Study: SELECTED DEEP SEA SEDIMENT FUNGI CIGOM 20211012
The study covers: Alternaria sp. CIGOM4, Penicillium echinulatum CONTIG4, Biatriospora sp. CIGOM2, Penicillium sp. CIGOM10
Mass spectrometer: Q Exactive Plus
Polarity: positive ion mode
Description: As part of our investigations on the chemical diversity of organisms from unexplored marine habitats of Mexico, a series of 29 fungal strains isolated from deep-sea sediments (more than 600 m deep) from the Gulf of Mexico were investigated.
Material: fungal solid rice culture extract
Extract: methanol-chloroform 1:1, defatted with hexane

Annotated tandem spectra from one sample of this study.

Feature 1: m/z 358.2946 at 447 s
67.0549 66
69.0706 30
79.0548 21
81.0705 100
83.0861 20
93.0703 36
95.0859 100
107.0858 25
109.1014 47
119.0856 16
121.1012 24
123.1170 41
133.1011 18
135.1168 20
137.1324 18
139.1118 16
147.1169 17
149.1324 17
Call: Peaks explained: 95.0859 C7H11+, 81.0705 C6H9+. The ion is C20H40NO4+.

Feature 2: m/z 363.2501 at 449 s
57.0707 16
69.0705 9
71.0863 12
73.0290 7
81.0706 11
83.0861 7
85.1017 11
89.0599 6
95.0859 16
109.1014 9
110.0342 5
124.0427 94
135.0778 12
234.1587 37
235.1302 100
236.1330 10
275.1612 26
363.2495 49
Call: The ion is C20H36NaO4+. Another ion of the same compound would help confirm this.

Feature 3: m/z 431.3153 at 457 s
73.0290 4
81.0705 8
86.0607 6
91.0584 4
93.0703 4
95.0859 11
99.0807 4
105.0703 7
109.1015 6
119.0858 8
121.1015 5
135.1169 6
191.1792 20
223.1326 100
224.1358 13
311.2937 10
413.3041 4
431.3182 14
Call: Fragments: 223.1326 C13H19O3+, 191.1792 C14H23+. Tentative composition C27H43O4+.

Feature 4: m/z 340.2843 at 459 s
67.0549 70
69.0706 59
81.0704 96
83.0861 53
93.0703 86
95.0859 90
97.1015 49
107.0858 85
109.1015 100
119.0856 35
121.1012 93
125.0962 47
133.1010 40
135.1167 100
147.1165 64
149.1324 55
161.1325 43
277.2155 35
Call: Fragments: 109.1015 C8H13+, 95.0859 C7H11+, 93.0703 C7H9+, 81.0704 C6H9+. The ion is C20H38NO3+.

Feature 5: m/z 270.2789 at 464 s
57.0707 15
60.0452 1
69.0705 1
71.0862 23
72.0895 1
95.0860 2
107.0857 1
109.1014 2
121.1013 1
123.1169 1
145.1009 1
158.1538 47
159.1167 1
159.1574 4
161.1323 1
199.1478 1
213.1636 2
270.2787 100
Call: C17H36NO+; most likely C17H35NO as [M+H]+. No structure assigned.
Chance of each structure for C17H35NO [M+H]+: N,N-bis(2-ethylhexyl)formamide, CCCCC(CC)CN(C=O)CC(CC)CCCC 0.28; N,N-dioctylformamide, CCCCCCCCN(C=O)CCCCCCCC 0.06; N-octylnonanamide, CCCCCCCCNC(=O)CCCCCCCC 0.04; other 0.62

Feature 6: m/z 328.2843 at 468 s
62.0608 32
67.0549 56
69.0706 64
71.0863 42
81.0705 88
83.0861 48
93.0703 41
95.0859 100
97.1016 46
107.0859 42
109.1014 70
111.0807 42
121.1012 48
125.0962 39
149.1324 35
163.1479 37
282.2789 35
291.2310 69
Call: Fragment formulas: 109.1014 C8H13+, 95.0859 C7H11+, 81.0705 C6H9+. The ion is C19H38NO3+.

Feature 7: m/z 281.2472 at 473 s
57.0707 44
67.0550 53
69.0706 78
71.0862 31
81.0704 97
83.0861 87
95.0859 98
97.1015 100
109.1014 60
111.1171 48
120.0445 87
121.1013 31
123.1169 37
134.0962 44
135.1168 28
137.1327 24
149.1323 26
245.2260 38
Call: The ion is C18H33O2+.

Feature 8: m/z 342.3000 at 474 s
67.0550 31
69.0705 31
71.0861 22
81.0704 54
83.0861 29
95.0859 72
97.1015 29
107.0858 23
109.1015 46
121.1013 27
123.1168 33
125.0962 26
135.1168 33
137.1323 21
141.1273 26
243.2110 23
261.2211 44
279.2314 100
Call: Peaks explained: 279.2314 C18H31O2+, 261.2211 C18H29O+, 123.1168 C9H15+, 109.1015 C8H13+, 95.0859 C7H11+, 81.0704 C6H9+. C20H40NO3+; most likely C20H36O3 as [M+NH4]+. No structure assigned.

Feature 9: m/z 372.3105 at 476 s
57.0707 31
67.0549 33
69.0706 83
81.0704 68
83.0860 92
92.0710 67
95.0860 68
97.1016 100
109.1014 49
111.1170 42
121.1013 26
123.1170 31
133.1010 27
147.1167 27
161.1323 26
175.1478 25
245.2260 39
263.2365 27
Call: Main product ions: 109.1014 C8H13+, 97.1016 C7H13+, 95.0860 C7H11+, 83.0860 C6H11+, 81.0704 C6H9+, 69.0706 C5H9+. The ion is C21H42NO4+.

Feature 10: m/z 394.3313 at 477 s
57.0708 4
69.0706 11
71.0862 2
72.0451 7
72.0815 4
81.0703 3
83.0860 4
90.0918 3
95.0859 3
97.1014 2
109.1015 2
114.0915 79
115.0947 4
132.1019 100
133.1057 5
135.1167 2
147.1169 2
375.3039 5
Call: C24H44NO3+; most likely C24H43NO3 as [M+H]+. No structure assigned.

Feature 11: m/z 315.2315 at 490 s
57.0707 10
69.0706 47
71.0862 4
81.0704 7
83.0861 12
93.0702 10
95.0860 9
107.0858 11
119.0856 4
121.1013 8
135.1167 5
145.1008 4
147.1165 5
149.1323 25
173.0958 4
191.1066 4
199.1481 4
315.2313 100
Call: Fragment formulas: 149.1323 C11H17+, 107.0858 C8H11+, 83.0861 C6H11+, 69.0706 C5H9+. The ion is C21H31O2+.

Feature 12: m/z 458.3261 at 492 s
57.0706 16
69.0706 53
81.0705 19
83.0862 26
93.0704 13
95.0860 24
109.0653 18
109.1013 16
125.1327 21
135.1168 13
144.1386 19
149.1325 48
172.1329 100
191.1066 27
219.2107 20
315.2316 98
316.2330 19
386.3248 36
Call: Fragment formulas: 315.2316 C21H31O2+, 172.1329 C9H18NO2+, 149.1325 C11H17+, 69.0706 C5H9+. The ion is C28H44NO4+.

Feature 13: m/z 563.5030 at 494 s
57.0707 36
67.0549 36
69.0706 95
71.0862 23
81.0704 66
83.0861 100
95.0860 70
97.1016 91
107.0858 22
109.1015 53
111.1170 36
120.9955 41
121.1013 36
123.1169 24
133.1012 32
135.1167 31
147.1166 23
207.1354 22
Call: The ion is C36H67O4+.

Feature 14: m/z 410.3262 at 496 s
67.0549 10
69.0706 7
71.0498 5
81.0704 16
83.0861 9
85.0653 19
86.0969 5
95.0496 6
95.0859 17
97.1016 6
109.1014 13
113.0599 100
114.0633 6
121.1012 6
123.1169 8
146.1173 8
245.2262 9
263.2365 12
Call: Assigned ions: 263.2365 C18H31O+, 113.0599 C6H9O2+, 109.1014 C8H13+, 95.0859 C7H11+, 85.0653 C5H9O+, 81.0704 C6H9+. C24H44NO4+; most likely C24H40O4 as [M+NH4]+. No structure assigned.

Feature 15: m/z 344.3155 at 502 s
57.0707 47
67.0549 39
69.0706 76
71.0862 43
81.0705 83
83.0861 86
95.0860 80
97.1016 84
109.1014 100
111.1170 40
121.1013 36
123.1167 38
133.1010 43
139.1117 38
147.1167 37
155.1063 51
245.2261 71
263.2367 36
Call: Fragments: 109.1014 C8H13+, 97.1016 C7H13+, 95.0860 C7H11+, 83.0861 C6H11+, 81.0705 C6H9+, 69.0706 C5H9+. The ion is C20H42NO3+. Likely class: Fatty Acyls.

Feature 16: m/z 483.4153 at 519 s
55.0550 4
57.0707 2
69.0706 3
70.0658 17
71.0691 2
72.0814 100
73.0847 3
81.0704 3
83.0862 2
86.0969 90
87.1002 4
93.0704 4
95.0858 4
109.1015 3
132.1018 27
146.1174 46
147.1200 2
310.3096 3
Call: Assigned ions: 146.1174 C7H16NO2+, 86.0969 C5H12N+, 72.0814 C4H10N+. The ion is C28H55N2O4+. Likely class: Carboxylic acids and derivatives.

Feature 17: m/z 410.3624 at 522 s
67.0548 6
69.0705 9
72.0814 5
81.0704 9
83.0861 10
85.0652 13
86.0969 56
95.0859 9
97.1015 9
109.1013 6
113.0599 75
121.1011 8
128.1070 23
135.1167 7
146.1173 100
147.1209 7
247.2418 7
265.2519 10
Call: Fragment formulas: 146.1173 C7H16NO2+, 128.1070 C7H14NO+, 113.0599 C6H9O2+, 86.0969 C5H12N+. C25H48NO3+; most likely C25H47NO3 as [M+H]+. No structure assigned.

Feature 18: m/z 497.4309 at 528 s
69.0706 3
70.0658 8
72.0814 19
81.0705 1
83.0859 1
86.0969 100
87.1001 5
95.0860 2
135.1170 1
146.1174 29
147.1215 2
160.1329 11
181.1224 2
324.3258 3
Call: Main product ions: 146.1174 C7H16NO2+, 86.0969 C5H12N+, 72.0814 C4H10N+. The ion is C29H57N2O4+. Likely class: Carboxylic acids and derivatives.

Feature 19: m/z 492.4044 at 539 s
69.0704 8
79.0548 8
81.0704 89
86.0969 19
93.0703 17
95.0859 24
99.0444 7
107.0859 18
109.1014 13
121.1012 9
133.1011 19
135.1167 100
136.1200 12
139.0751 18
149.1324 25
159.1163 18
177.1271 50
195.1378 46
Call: Assigned ions: 195.1378 C12H19O2+, 177.1271 C12H17O+, 81.0704 C6H9+. C30H54NO4+; most likely C30H50O4 as [M+NH4]+. No structure assigned.

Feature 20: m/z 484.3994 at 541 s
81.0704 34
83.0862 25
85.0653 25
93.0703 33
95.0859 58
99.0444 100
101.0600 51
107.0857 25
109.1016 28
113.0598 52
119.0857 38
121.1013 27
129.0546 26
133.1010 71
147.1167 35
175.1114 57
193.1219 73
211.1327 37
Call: C28H54NO5+; most likely C28H50O5 as [M+NH4]+. No structure assigned.

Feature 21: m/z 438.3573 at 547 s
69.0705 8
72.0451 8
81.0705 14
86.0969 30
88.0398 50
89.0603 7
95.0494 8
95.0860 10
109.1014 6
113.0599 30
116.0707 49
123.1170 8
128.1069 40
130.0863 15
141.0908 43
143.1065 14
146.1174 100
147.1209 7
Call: Assigned ions: 146.1174 C7H16NO2+, 88.0398 C3H6NO2+. Tentative composition C26H48NO4+.

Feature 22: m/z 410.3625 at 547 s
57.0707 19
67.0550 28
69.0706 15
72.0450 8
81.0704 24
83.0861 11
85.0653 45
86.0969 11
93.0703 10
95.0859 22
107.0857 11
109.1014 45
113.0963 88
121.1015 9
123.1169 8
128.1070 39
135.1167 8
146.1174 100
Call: Assigned ions: 146.1174 C7H16NO2+, 113.0963 C7H13O+. The ion is C25H48NO3+.

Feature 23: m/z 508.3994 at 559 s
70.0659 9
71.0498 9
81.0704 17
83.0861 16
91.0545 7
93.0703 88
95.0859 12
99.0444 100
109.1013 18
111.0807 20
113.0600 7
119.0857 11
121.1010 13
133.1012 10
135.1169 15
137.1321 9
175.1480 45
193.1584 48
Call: Fragments: 193.1584 C13H21O+, 175.1480 C13H19+, 111.0807 C7H11O+, 109.1013 C8H13+, 99.0444 C5H7O2+, 93.0703 C7H9+. Tentative composition C30H54NO5+.

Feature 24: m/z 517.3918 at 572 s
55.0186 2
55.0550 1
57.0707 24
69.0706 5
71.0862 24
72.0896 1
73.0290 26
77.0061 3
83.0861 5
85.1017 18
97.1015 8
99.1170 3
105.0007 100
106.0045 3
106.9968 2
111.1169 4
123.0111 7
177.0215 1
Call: Fragments: 105.0007 C3H5O2S+, 73.0290 C3H5O2+, 57.0707 C4H9+. The ion is C29H57O5S+.

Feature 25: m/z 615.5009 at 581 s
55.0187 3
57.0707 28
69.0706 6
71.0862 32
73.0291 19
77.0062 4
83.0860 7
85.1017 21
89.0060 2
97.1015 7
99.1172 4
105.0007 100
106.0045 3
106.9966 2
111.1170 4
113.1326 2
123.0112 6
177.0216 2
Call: Fragments: 105.0007 C3H5O2S+, 85.1017 C6H13+, 71.0862 C5H11+, 57.0707 C4H9+. The ion is C36H71O5S+.

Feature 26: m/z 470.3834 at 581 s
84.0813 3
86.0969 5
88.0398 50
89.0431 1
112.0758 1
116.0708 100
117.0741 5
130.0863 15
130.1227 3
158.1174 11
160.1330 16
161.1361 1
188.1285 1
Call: Fragment formulas: 160.1330 C8H18NO2+, 130.0863 C6H12NO2+, 116.0708 C5H10NO2+, 88.0398 C3H6NO2+. Tentative composition C27H52NO5+.

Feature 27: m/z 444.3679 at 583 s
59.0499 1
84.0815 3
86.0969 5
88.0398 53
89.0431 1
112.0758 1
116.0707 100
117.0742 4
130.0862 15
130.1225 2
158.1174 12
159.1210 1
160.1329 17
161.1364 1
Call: Fragments: 160.1329 C8H18NO2+, 158.1174 C8H16NO2+, 130.0862 C6H12NO2+, 116.0707 C5H10NO2+, 88.0398 C3H6NO2+, 86.0969 C5H12N+. Tentative composition C25H50NO5+.

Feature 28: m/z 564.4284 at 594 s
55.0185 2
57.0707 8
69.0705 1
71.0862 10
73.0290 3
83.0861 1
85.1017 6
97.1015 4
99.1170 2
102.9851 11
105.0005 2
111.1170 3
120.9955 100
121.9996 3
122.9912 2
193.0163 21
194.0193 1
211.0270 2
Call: Fragment formulas: 193.0163 C6H9O5S+, 120.9955 C3H5O3S+. C30H62NO6S+; most likely C30H58O6S as [M+NH4]+. No structure assigned.
Chance of each structure for C30H58O6S [M+NH4]+: Propanoic acid, 3,3'-sulfonylbis-, didodecyl ester, CCCCCCCCCCCCOC(=O)CCS(=O)(=O)CCC(=O)OCCCCCCCCCCCC 0.17; CCCCCCCCCCC(C)OC(=O)CCS(=O)(=O)CCC(=O)OC(C)CCCCCCCCCC (in silico) 0.03; other 0.80

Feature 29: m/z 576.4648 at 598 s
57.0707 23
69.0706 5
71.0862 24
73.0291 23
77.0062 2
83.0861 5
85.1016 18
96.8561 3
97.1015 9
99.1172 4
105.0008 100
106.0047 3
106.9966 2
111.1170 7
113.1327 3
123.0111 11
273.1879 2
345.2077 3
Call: Fragment formulas: 105.0008 C3H5O2S+, 73.0291 C3H5O2+, 71.0862 C5H11+, 57.0707 C4H9+. C32H66NO5S+; most likely C32H62O5S as [M+NH4]+. No structure assigned.
Chance of each structure for C32H62O5S [M+NH4]+: CCCCCCCCCCCCCCOC(=O)CCS(=O)CCC(=O)OCCCCCCCCCCCC (in silico) 0.20; other 0.80
